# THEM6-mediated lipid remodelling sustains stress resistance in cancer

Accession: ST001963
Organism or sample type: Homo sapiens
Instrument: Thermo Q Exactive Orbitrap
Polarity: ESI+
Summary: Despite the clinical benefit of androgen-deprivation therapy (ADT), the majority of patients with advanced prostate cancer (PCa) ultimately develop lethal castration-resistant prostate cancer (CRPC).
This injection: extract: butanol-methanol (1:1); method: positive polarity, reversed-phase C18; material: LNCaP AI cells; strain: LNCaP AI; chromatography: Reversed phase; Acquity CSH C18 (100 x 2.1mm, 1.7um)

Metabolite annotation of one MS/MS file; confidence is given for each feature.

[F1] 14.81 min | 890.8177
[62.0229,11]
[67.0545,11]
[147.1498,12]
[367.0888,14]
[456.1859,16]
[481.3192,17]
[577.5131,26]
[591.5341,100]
Ion C56H108NO6+, likely [M+NH4]+ of C56H104O6; structure open. Likely class: Glycerolipids.
Peak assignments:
- 67.0545: C5H7+
- 591.5341: C38H71O4+

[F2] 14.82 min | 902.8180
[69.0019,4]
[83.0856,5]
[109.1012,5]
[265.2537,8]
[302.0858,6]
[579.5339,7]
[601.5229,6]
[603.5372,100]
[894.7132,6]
Lipid: TG 54:3 (C57H104O6, [M+NH4]+).
Peak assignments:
- 83.0856: C6H11+
- 109.1012: C8H13+
- 265.2537: C18H33O+
- 579.5339: C37H71O4+
- 603.5372: C39H71O4+

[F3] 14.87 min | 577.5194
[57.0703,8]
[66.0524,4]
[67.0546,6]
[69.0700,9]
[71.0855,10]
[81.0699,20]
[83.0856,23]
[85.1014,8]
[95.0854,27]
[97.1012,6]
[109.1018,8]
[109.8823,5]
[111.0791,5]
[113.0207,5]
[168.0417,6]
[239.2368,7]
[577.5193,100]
The ion is C37H69O4+.
Peak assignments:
- 57.0703: C4H9+
- 67.0546: C5H7+
- 69.0700: C5H9+
- 71.0855: C5H11+
- 81.0699: C6H9+
- 83.0856: C6H11+
- 85.1014: C6H13+
- 95.0854: C7H11+
- 97.1012: C7H13+
- 109.1018: C8H13+
- 239.2368: C16H31O+
- 577.5193: C37H69O4+ (precursor)

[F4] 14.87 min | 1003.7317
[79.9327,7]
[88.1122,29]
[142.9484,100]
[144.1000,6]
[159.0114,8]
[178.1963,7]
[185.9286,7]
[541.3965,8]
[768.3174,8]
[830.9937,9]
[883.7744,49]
Unknown.

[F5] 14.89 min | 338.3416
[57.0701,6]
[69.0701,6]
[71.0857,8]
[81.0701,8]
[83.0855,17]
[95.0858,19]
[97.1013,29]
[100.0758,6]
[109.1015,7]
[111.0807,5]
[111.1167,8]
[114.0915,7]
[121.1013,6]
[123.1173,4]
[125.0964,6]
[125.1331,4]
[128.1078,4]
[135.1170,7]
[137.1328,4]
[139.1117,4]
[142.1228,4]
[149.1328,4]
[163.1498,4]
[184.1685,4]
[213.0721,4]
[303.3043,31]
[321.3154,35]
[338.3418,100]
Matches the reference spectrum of FA 22:1 amide: C22H43NO, ion [M+H]+. Double-bond position and branching are not determined.
Peak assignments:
- 57.0701: C4H9+
- 69.0701: C5H9+
- 71.0857: C5H11+
- 81.0701: C6H9+
- 83.0855: C6H11+
- 95.0858: C7H11+
- 97.1013: C7H13+
- 100.0758: C5H10NO+
- 109.1015: C8H13+
- 111.0807: C7H11O+
- 111.1167: C8H15+
- 114.0915: C6H12NO+
- 121.1013: C9H13+
- 123.1173: C9H15+
- 125.0964: C8H13O+
- 125.1331: C9H17+
- 128.1078: C7H14NO+
- 135.1170: C10H15+
- 137.1328: C10H17+
- 139.1117: C9H15O+ (C13H29N lost)
- 142.1228: C8H16NO+ (C14H28 lost)
- 149.1328: C11H17+ (C11H27NO lost)
- 303.3043: C22H39+ (H2O + NH3 lost)
- 321.3154: C22H41O+ (NH3 lost)
- 338.3418: C22H44NO+ (precursor)

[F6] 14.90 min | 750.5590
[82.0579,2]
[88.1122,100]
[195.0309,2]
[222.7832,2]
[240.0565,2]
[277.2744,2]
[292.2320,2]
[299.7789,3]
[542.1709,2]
No confident match or formula.

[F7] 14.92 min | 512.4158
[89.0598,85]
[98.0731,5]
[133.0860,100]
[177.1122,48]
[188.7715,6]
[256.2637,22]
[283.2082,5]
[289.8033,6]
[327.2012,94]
The ion is C26H58NO8+.
Peak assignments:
- 89.0598: C4H9O2+
- 133.0860: C6H13O3+
- 177.1122: C8H17O4+
- 256.2637: C16H34NO+
- 327.2012: C14H31O8+ (C12H27N lost)

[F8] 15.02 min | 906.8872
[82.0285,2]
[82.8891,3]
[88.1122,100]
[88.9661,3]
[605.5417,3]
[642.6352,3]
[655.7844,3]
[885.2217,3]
No annotation.

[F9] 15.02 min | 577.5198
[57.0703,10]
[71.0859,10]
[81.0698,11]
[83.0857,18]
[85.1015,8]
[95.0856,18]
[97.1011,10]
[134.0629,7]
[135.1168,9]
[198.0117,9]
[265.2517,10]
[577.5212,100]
The ion is C37H69O4+.
Peak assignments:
- 57.0703: C4H9+
- 71.0859: C5H11+
- 81.0698: C6H9+
- 83.0857: C6H11+
- 85.1015: C6H13+
- 95.0856: C7H11+
- 97.1011: C7H13+
- 135.1168: C10H15+
- 265.2517: C18H33O+
- 577.5212: C37H69O4+ (precursor)

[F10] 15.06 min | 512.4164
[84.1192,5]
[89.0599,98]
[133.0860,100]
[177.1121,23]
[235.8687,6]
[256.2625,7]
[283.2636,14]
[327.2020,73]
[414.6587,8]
Ion C26H58NO8+, likely [M+NH4]+ of C26H54O8; structure open.
Peak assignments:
- 89.0599: C4H9O2+
- 133.0860: C6H13O3+
- 177.1121: C8H17O4+
- 256.2625: C16H34NO+
- 327.2020: C14H31O8+ (C12H27N lost)
Structure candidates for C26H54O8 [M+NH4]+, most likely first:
- Dodecylheptaglycol, CCCCCCCCCCCCOCCOCCOCCOCCOCCOCCOCCO (30%)
- CCCCCCCCCCC(C)OCCOCCOCCOCCOCCOCCOCCO (in silico) (5%)
- something else (65%)

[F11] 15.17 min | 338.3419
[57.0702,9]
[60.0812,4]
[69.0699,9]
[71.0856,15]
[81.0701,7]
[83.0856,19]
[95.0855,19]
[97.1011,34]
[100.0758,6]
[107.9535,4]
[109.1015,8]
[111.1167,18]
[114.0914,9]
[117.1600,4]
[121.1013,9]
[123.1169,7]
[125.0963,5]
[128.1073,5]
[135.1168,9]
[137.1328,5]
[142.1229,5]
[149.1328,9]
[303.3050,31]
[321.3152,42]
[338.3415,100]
Ion C22H44NO+, likely [M+H]+ of C22H43NO; structure open.
Peak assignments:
- 57.0702: C4H9+
- 60.0812: C3H10N+
- 69.0699: C5H9+
- 71.0856: C5H11+
- 81.0701: C6H9+
- 83.0856: C6H11+
- 95.0855: C7H11+
- 97.1011: C7H13+
- 100.0758: C5H10NO+
- 109.1015: C8H13+
- 111.1167: C8H15+
- 114.0914: C6H12NO+
- 121.1013: C9H13+
- 123.1169: C9H15+
- 125.0963: C8H13O+
- 128.1073: C7H14NO+
- 135.1168: C10H15+
- 137.1328: C10H17+
- 142.1229: C8H16NO+ (C14H28 lost)
- 149.1328: C11H17+ (C11H27NO lost)
- 303.3050: C22H39+ (H2O + NH3 lost)
- 321.3152: C22H41O+ (NH3 lost)
- 338.3415: C22H44NO+ (precursor)

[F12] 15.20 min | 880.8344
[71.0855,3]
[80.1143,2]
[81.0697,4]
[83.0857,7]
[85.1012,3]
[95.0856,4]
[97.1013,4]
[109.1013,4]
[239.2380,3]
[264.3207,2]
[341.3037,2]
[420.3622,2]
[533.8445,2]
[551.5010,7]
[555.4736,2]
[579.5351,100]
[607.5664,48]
triacylglycerol; TG 52:0; C55H106O6; [M+NH4]+.
Peak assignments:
- 81.0697: C6H9+
- 83.0857: C6H11+
- 95.0856: C7H11+
- 97.1013: C7H13+
- 109.1013: C8H13+
- 579.5351: C37H71O4+
- 607.5664: C39H75O4+

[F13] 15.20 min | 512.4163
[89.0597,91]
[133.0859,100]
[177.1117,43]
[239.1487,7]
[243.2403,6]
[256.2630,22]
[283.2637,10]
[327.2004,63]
The ion is C26H58NO8+.
Peak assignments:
- 89.0597: C4H9O2+
- 133.0859: C6H13O3+
- 177.1117: C8H17O4+
- 239.1487: C10H23O6+
- 256.2630: C16H34NO+
- 327.2004: C14H31O8+ (C12H27N lost)

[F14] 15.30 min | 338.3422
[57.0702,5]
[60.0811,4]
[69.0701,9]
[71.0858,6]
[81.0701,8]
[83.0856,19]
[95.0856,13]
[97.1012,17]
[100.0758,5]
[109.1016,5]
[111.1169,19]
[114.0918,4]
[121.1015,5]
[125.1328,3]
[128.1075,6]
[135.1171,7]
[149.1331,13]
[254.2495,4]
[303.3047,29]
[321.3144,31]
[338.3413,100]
Lipid FA 22:1 amide (C22H43NO, [M+H]+); chains and positions are not fixed.
Peak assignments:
- 57.0702: C4H9+
- 60.0811: C3H10N+
- 69.0701: C5H9+
- 71.0858: C5H11+
- 81.0701: C6H9+
- 83.0856: C6H11+
- 95.0856: C7H11+
- 97.1012: C7H13+
- 100.0758: C5H10NO+
- 109.1016: C8H13+
- 111.1169: C8H15+
- 114.0918: C6H12NO+
- 121.1015: C9H13+
- 125.1328: C9H17+
- 128.1075: C7H14NO+
- 135.1171: C10H15+
- 149.1331: C11H17+ (C11H27NO lost)
- 303.3047: C22H39+ (H2O + NH3 lost)
- 321.3144: C22H41O+ (NH3 lost)
- 338.3413: C22H44NO+ (precursor)

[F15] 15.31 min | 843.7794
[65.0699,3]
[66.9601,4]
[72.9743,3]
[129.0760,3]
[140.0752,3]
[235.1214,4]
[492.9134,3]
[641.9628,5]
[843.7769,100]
No confident match or formula.

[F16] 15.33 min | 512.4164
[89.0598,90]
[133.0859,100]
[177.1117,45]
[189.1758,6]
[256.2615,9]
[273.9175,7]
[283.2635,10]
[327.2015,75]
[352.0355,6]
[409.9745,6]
Ion C26H58NO8+, likely [M+NH4]+ of C26H54O8; structure open. Likely class: Organooxygen compounds.
Peak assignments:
- 89.0598: C4H9O2+
- 133.0859: C6H13O3+
- 177.1117: C8H17O4+
- 327.2015: C14H31O8+ (C12H27N lost)
Structure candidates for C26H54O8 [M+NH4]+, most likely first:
- Dodecylheptaglycol, CCCCCCCCCCCCOCCOCCOCCOCCOCCOCCOCCO (30%)
- CCCCCCCCCCC(C)OCCOCCOCCOCCOCCOCCOCCO (in silico) (5%)
- something else (65%)

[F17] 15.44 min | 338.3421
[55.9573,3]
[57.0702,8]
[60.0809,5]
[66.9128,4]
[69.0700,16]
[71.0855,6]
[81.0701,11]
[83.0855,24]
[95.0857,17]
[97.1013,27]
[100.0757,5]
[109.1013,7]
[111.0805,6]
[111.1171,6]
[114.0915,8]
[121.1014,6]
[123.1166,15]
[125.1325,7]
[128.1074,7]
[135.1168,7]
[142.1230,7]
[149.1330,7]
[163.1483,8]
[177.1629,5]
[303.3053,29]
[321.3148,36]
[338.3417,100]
Ion C22H44NO+, likely [M+H]+ of C22H43NO; structure open.
Peak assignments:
- 57.0702: C4H9+
- 60.0809: C3H10N+
- 69.0700: C5H9+
- 71.0855: C5H11+
- 81.0701: C6H9+
- 83.0855: C6H11+
- 95.0857: C7H11+
- 97.1013: C7H13+
- 100.0757: C5H10NO+
- 109.1013: C8H13+
- 111.0805: C7H11O+
- 111.1171: C8H15+
- 114.0915: C6H12NO+
- 121.1014: C9H13+
- 123.1166: C9H15+
- 125.1325: C9H17+
- 128.1074: C7H14NO+
- 135.1168: C10H15+
- 142.1230: C8H16NO+ (C14H28 lost)
- 149.1330: C11H17+ (C11H27NO lost)
- 163.1483: C12H19+ (C10H25NO lost)
- 303.3053: C22H39+ (H2O + NH3 lost)
- 321.3148: C22H41O+ (NH3 lost)
- 338.3417: C22H44NO+ (precursor)

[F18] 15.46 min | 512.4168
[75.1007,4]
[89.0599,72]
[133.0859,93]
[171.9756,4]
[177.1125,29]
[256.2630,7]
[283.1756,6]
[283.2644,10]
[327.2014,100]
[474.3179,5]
Ion C26H58NO8+, likely [M+NH4]+ of C26H54O8; structure open. Likely class: Organooxygen compounds.
Peak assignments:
- 89.0599: C4H9O2+
- 133.0859: C6H13O3+
- 177.1125: C8H17O4+
- 256.2630: C16H34NO+
- 283.1756: C12H27O7+
- 327.2014: C14H31O8+ (C12H27N lost)
Structure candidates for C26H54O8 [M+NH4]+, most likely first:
- Dodecylheptaglycol, CCCCCCCCCCCCOCCOCCOCCOCCOCCOCCOCCO (30%)
- CCCCCCCCCCC(C)OCCOCCOCCOCCOCCOCCOCCO (in silico) (5%)
- something else (65%)

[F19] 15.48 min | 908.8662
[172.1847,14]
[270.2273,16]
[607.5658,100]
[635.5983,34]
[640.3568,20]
Level 3: TG 54:0 | C57H110O6 | [M+NH4]+. Sum composition; the individual chains are not resolved.
Peak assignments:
- 607.5658: C39H75O4+
- 635.5983: C41H79O4+

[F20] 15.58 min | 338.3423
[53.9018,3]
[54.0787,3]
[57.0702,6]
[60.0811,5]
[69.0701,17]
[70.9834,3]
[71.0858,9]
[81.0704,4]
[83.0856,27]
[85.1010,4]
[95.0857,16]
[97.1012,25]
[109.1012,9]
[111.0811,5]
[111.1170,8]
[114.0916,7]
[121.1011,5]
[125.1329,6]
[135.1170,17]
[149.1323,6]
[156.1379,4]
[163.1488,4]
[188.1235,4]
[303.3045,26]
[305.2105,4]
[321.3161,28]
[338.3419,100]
Lipid FA 22:1 amide (C22H43NO, [M+H]+); chains and positions are not fixed.
Peak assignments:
- 57.0702: C4H9+
- 60.0811: C3H10N+
- 69.0701: C5H9+
- 71.0858: C5H11+
- 81.0704: C6H9+
- 83.0856: C6H11+
- 85.1010: C6H13+
- 95.0857: C7H11+
- 97.1012: C7H13+
- 109.1012: C8H13+
- 111.0811: C7H11O+
- 111.1170: C8H15+
- 114.0916: C6H12NO+
- 121.1011: C9H13+
- 125.1329: C9H17+
- 135.1170: C10H15+
- 149.1323: C11H17+ (C11H27NO lost)
- 156.1379: C9H18NO+ (C13H26 lost)
- 163.1488: C12H19+ (C10H25NO lost)
- 303.3045: C22H39+ (H2O + NH3 lost)
- 321.3161: C22H41O+ (NH3 lost)
- 338.3419: C22H44NO+ (precursor)

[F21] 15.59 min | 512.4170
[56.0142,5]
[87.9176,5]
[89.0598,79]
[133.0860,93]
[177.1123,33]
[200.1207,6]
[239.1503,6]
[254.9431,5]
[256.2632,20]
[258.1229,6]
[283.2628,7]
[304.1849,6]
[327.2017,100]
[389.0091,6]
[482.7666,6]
The ion is C26H58NO8+.
Peak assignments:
- 89.0598: C4H9O2+
- 133.0860: C6H13O3+
- 177.1123: C8H17O4+
- 256.2632: C16H34NO+
- 327.2017: C14H31O8+ (C12H27N lost)

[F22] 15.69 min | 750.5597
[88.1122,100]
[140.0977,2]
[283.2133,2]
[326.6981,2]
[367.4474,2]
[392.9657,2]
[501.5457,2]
Unassigned.
